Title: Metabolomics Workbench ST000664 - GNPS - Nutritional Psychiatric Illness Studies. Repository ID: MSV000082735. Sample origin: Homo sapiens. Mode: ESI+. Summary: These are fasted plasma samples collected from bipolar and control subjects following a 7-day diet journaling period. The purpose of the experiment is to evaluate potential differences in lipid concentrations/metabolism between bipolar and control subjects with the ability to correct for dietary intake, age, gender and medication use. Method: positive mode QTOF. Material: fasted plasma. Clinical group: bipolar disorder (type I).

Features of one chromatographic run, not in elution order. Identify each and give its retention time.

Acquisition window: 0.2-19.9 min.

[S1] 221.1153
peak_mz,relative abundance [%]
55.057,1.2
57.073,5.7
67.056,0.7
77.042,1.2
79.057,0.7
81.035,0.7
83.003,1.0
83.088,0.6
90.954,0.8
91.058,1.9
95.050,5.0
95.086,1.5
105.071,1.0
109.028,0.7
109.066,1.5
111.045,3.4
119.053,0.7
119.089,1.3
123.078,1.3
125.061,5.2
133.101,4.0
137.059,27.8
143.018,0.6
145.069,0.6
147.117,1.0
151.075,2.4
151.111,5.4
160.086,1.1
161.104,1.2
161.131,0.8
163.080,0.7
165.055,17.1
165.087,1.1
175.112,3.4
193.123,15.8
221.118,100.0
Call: The ion is C13H17O3+. Observed at 0.8 min.

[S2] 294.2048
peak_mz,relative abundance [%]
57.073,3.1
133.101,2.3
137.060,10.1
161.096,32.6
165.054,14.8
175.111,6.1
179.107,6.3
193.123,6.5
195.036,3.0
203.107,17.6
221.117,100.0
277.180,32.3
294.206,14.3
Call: The ion is C17H28NO3+. Class: Benzene and substituted derivatives. Observed at 0.9 min.

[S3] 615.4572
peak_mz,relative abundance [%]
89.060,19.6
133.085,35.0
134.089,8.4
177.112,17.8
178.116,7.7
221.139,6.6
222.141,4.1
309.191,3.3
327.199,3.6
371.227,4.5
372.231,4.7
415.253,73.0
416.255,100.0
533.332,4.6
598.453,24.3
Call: Likely formula C36H64O6 ([M+Na]+, ion C36H64NaO6+). This ion alone may not settle the call. Observed at 2.0 min.

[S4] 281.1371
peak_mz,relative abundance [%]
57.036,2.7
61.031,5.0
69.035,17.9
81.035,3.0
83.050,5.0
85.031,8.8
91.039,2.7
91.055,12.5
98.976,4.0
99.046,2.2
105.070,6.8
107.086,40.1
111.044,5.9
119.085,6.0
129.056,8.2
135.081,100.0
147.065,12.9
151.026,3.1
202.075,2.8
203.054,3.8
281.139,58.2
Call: Fragment formulas: 147.065 C6H11O4+, 135.081 C9H11O+, 107.086 C8H11+, 91.055 C7H7+. The ion is C15H21O5+. Observed at 0.7 min.
Possible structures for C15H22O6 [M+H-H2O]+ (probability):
Cc1ccc(C2OC(CO)C(O)C(C(O)CO)O2)cc1C (0.27)
Cc1ccc(C2OCC(O)C(C(O)C(O)CO)O2)cc1C (0.09)
Cc1ccc(C2OCC(O)C(C(O)C(O)CO)O2)c(C)c1 (0.07)
not listed (0.57)

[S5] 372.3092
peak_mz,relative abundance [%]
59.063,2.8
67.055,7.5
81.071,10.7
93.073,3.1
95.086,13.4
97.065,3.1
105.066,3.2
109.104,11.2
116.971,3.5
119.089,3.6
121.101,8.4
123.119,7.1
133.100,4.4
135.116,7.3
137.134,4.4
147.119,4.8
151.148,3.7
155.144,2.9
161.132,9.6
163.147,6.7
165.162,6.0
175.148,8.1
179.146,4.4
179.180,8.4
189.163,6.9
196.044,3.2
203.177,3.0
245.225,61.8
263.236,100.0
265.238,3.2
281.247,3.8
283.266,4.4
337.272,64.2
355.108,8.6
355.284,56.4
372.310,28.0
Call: Fragment formulas: 337.272 C21H37O3+, 263.236 C18H31O+. Lipid MG 18:2 (C21H38O4, [M+NH4]+); chains and positions are not fixed. Observed at 2.4 min.

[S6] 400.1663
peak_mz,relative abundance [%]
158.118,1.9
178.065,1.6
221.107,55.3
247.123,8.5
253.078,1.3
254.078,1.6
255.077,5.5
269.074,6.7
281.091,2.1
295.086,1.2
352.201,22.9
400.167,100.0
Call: Level 2: Quetiapine Sulfoxide | C21H25N3O3S | [M+H]+ | O=S1c2ccccc2N=C(N2CCN(CCOCCO)CC2)c2ccccc21. Belongs to Organoheterocyclic compounds > Benzothiazepines. Observed at 0.5 min.

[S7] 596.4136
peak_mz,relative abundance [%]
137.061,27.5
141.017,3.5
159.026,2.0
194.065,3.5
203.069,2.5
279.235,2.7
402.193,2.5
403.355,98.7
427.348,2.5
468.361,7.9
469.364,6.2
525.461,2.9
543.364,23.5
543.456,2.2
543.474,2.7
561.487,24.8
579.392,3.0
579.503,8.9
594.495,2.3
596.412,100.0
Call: Assigned ions: 469.364 C31H49O3+, 403.355 C27H47O2+, 137.061 C8H9O2+. Likely formula C33H54O8 ([M+NH4]+, ion C33H58NO8+). Observed at 2.8 min.

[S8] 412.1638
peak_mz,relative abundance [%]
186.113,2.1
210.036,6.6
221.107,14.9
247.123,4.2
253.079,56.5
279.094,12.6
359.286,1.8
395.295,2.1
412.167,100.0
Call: Likely formula C22H25N3O3S ([M+H]+, ion C22H26N3O3S+). Class: Benzothiazepines. Observed at 0.7 min.
Possible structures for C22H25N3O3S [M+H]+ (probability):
O=C(O)COCCCN1CCN(C2=Nc3ccccc3Sc3ccccc32)CC1 (in silico) (0.10)
COC(=O)COCCN1CCN(C2=Nc3ccccc3Sc3ccccc32)CC1 (in silico) (0.07)
O=C(O)CCOCCN1CCN(C2=Nc3ccccc3Sc3ccccc32)CC1 (in silico) (0.03)
not listed (0.80)

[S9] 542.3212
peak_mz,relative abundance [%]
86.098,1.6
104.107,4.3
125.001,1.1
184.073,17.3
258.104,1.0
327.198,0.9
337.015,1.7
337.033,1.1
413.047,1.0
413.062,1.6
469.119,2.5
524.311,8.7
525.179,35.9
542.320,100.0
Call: [M+H]+ of LPC 20:5, C28H48NO7P (rule-based lipid annotation). Observed at 1.2 min.

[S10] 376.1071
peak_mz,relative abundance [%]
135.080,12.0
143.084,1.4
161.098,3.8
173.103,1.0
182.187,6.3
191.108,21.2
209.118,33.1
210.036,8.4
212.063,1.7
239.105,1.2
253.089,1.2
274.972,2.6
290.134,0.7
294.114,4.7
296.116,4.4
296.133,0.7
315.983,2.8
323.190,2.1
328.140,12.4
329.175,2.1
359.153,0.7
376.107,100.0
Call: Likely formula C19H19N3O2S ([M+Na]+, ion C19H19N3NaO2S+). Class: Benzothiazepines. This ion alone may not settle the call. Observed at 0.5 min.

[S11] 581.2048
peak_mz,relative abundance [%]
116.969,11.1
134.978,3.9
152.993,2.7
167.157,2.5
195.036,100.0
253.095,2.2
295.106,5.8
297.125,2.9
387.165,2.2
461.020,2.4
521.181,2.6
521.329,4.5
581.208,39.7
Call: Formula C32H31F3N2O3S ([M+H]+), rings plus double bonds: 17. No structure assigned. Observed at 0.6 min.

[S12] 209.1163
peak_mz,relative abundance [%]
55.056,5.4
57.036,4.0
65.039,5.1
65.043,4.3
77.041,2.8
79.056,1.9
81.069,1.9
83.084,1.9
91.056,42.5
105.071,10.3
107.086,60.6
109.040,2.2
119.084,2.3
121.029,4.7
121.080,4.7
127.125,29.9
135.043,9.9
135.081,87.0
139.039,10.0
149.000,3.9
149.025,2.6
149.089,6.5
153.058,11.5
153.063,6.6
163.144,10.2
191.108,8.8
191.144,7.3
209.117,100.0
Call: The ion is C12H17O3+. May be an in-source fragment. Observed at 0.5 min.

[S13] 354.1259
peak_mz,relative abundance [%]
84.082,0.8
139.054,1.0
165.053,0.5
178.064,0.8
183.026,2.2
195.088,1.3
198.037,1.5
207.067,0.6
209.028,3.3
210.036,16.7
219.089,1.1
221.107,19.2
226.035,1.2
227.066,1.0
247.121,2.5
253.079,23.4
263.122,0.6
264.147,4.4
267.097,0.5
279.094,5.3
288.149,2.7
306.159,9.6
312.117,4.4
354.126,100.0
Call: Assigned ions: 312.117 C17H18N3OS+, 306.159 C19H20N3O+, 279.094 C17H15N2S+, 253.079 C15H13N2S+, 221.107 C15H13N2+, 210.036 C13H8NS+. Likely formula C19H19N3O2S ([M+H]+, ion C19H20N3O2S+). Class: Benzothiazepines. Observed at 0.4 min.
Possible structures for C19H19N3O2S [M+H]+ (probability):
O=C(O)CN1CCN(C2=Nc3ccccc3Sc3ccccc32)CC1 (in silico) (0.22)
not listed (0.78)

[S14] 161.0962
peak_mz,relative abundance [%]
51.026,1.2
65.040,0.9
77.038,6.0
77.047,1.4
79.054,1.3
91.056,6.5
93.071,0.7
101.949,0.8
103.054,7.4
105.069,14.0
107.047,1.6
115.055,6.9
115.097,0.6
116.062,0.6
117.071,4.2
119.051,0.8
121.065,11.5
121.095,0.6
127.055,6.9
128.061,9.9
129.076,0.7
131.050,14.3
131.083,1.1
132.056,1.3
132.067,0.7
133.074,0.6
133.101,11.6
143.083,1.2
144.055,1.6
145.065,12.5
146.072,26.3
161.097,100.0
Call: The ion is C11H13O+. Observed at 1.1 min.

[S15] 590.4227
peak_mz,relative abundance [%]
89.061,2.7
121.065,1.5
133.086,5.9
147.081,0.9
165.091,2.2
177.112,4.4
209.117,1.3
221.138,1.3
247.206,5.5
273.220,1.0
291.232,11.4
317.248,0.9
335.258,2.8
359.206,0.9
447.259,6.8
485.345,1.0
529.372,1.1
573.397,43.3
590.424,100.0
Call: Likely formula C31H56O9 ([M+NH4]+, ion C31H60NO9+). Class: Phenol ethers. Observed at 1.5 min.
Possible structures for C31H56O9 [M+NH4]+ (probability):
CCCCCCCCCc1ccc(OCCOCCOCCOCCOCCOCCOCCOCCO)cc1 (0.43)
CCCCCCC(C)(C)c1ccc(OCCOCCOCCOCCOCCOCCOCCOCCO)cc1 (0.11)
CCCCC(CCCC)c1ccc(OCCOCCOCCOCCOCCOCCOCCOCCO)cc1 (0.04)
CCC(C)CCC(CC)c1ccc(OCCOCCOCCOCCOCCOCCOCCOCCO)cc1 (0.04)
not listed (0.38)

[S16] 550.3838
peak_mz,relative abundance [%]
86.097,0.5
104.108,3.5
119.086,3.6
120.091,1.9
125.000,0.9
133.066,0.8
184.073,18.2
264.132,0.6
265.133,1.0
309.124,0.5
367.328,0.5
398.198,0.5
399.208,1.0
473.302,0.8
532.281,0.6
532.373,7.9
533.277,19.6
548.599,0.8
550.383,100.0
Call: lysophosphatidylcholine; LPC 20:1; C28H56NO7P; [M+H]+. Observed at 2.7 min.

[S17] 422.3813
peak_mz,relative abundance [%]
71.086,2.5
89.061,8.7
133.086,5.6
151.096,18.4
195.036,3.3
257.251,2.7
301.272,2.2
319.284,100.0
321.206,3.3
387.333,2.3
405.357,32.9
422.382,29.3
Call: Fragment formulas: 405.357 C23H49O5+, 319.284 C18H39O4+, 151.096 C6H15O4+. Likely formula C23H48O5 ([M+NH4]+, ion C23H52NO5+). Class: Organooxygen compounds. Observed at 2.9 min.

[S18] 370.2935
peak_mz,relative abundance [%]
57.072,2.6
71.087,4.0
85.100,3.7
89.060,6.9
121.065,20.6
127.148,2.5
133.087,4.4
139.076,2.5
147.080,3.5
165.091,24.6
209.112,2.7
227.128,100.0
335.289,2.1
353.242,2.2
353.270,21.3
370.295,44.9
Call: Likely formula C21H36O4 ([M+NH4]+, ion C21H40NO4+). Observed at 1.7 min.
Possible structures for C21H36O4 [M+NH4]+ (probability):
CCCCCCC(C)(C)c1ccc(OCCOCCOCCO)cc1 (0.43)
2-[2-[2-(4-nonylphenoxy)ethoxy]ethoxy]ethanol, CCCCCCCCCc1ccc(OCCOCCOCCO)cc1 (0.03)
not listed (0.54)
